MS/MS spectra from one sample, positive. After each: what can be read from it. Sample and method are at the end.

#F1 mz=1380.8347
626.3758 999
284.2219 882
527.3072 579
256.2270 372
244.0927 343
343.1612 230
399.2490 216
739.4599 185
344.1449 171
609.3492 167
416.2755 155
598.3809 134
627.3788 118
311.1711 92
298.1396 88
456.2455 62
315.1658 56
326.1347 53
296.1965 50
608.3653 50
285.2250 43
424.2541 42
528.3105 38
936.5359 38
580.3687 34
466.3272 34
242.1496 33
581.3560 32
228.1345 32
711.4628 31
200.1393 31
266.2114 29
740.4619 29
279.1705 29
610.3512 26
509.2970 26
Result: Unassigned. RT = 7.2 min

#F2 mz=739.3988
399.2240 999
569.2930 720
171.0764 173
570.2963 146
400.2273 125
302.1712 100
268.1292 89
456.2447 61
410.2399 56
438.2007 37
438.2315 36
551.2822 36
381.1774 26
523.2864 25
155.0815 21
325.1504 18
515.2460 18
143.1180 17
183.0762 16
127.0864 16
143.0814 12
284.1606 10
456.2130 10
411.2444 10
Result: Unknown. RT = 2.8 min

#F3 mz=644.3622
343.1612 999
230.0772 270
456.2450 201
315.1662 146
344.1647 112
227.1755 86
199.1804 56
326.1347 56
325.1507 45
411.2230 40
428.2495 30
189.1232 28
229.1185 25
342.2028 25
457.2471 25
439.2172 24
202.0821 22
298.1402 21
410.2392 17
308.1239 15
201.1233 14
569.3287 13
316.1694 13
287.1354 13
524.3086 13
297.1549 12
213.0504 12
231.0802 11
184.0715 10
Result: C28H50N7O10+; most likely C28H49N7O10 as [M+H]+. No structure assigned. Confidence 1.00. RT = 3.1 min.
Peak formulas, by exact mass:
199.1804 = C11H23N2O+
227.1755 = C12H23N2O2+
230.0772 = C8H12N3O5+
326.1347 = C14H20N3O6+
456.2450 = C20H34N5O7+

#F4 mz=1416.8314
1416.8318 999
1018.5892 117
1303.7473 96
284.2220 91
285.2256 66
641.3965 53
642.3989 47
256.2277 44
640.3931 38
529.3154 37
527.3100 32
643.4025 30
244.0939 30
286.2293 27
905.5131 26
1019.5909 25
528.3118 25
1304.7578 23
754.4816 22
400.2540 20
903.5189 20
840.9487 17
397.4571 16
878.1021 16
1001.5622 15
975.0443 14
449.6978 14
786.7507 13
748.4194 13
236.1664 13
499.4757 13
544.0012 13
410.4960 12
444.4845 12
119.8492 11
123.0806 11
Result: Ion formula C66H115N13NaO19+; adduct and structure open. Another ion of the same compound would help confirm this. Confidence 0.94. RT = 7.4 min.
Peak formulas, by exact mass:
123.0806 = C8H11O+
256.2277 = C15H30NO2+
284.2220 = C16H30NO3+
1416.8318 = C66H115N13NaO19+ (precursor)

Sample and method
Sample origin: Pseudomonas sp. GM25
Acquired on: Q Exactive
Preparation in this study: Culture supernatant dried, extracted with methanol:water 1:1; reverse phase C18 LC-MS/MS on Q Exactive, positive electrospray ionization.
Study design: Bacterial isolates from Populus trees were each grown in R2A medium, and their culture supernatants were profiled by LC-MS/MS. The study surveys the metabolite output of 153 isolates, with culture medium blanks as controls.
Run details: extract: methanol-water (1:1); material: culture supernatant; strain: Pseudomonas sp. GM25; medium: R2A; method: C18 reverse phase, positive mode, Q Exactive
Data set: Populus trees 153 microbial isolates
MassIVE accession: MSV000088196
